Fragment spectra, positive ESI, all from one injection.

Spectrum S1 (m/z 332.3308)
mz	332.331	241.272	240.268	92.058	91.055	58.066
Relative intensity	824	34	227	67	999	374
annotation	precursor	-	C16H34N+ (C7H8 lost)	-	C7H7+	C3H8N+
What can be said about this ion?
Benzyl-dimethyl-tetradecylammonium, CCCCCCCCCCCCCC[N+](C)(C)Cc1ccccc1 or a close isomer (C23H42N, [M]+). Observed at 3.0 min.
Candidates for C23H42N [M]+, with the chance of each: Benzyl-dimethyl-tetradecylammonium, CCCCCCCCCCCCCC[N+](C)(C)Cc1ccccc1: 0.97; something else: 0.03

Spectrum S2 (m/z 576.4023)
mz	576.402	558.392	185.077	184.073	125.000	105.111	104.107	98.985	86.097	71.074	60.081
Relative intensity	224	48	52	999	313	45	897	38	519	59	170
annotation	precursor	C30H57NO6P+ (H2O lost)	-	C5H15NO4P+	C2H6O4P+	-	C5H14NO+	-	C5H12N+	-	C3H10N+
What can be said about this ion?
LPC 22:2, C30H58NO7P, [M+H]+; lysophosphatidylcholine by its class-specific fragments. Observed at 3.1 min.

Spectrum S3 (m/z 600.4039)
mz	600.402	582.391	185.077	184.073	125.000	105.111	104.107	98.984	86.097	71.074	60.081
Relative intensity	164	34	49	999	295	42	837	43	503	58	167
annotation	precursor	-	-	C5H15NO4P+	C2H6O4P+	-	C5H14NO+	H4O4P+	C5H12N+	-	C3H10N+
Annotation?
Fragments are those of a lysophosphatidylcholine. Mass fits LPC 24:4, C32H58NO7P, as [M+H]+. Observed at 3.1 min.

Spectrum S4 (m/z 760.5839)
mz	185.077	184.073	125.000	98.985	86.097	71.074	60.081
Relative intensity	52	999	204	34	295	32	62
annotation	-	C5H15NO4P+	C2H6O4P+	-	C5H12N+	-	C3H10N+
Best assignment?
Fragments are those of a phosphatidylcholine. Mass fits PC 34:1, C42H82NO8P, as [M+H]+. Observed at 3.1 min.

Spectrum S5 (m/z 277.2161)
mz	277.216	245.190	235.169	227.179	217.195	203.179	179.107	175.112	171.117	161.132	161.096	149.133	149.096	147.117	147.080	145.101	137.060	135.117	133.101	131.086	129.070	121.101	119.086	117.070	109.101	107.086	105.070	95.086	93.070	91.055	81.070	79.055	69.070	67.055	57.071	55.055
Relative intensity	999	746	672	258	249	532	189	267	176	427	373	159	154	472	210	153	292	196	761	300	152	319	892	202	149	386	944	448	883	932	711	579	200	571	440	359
annotation	precursor	C17H25O+ (CH4O lost)	C15H23O2+ (C3H6 lost)	-	-	C15H23+ (C3H6O2 lost)	C11H15O2+ (C7H14 lost)	C12H15O+ (C6H14O lost)	-	C12H17+ (C6H12O2 lost)	C11H13O+ (C7H16O lost)	C11H17+ (C7H12O2 lost)	C10H13O+ (C8H16O lost)	C11H15+ (C7H14O2 lost)	C10H11O+ (C8H18O lost)	C11H13+ (C7H16O2 lost)	C8H9O2+ (C10H20 lost)	C10H15+ (C8H14O2 lost)	C10H13+ (C8H16O2 lost)	C10H11+ (C8H18O2 lost)	C10H9+ (C8H20O2 lost)	C9H13+ (C9H16O2 lost)	C9H11+ (C9H18O2 lost)	C9H9+ (C9H20O2 lost)	C8H13+ (C10H16O2 lost)	C8H11+ (C10H18O2 lost)	C8H9+ (C10H20O2 lost)	C7H11+ (C11H18O2 lost)	C7H9+ (C11H20O2 lost)	C7H7+ (C11H22O2 lost)	C6H9+ (C12H20O2 lost)	C6H7+ (C12H22O2 lost)	C5H9+	C5H7+	C4H9+	C4H7+
Identity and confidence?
Ion formula C18H29O2+; adduct and structure open. Observed at 3.1 min.

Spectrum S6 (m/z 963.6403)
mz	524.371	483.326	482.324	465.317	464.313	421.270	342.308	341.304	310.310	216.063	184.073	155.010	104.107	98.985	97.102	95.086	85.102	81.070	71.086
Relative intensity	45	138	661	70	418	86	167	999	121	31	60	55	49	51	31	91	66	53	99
annotation	-	-	-	-	C23H47NO6P+	C23H37N2O5+	-	C21H41O3+	C20H40NO+	-	C5H15NO4P+	C3H8O5P+	C5H14NO+	H4O4P+	-	C7H11+	C6H13+	C6H9+	C5H11+
What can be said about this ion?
Ion formula C46H97N2O14P2+; adduct and structure open. Observed at 3.0 min.

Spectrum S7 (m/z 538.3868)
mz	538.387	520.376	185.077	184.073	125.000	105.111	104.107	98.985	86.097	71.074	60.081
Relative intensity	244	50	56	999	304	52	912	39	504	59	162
annotation	precursor	C27H55NO6P+ (H2O lost)	-	C5H15NO4P+	C2H6O4P+	-	C5H14NO+	-	C5H12N+	-	C3H10N+
Best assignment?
lysophosphatidylcholine; LPC 19:0; C27H56NO7P; [M+H]+. Observed at 3.1 min.

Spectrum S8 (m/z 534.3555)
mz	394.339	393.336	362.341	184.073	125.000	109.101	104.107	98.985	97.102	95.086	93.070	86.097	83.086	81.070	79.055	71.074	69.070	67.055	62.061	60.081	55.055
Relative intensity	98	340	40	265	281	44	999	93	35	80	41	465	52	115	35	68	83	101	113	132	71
annotation	-	C25H45O3+ (C2H8NO4P lost)	C24H44NO+ (C3H9O6P lost)	C5H15NO4P+	C2H6O4P+	C8H13+	C5H14NO+	H4O4P+	-	C7H11+	C7H9+	C5H12N+	C6H11+	C6H9+	-	-	C5H9+	C5H7+	C2H8NO+	C3H10N+	C4H7+
What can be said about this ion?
Ion formula C27H53NO7P+; adduct and structure open. Observed at 3.1 min.

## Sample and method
Source: Mus musculus
Instrument: Q Exactive Plus
Preparation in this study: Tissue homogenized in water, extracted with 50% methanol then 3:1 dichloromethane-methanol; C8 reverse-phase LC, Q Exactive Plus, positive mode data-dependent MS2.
Treatment: carnitine
Health: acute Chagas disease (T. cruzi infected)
Material: large intestine tissue
Time: 10 days of treatment
Intestine segment position: C
Title: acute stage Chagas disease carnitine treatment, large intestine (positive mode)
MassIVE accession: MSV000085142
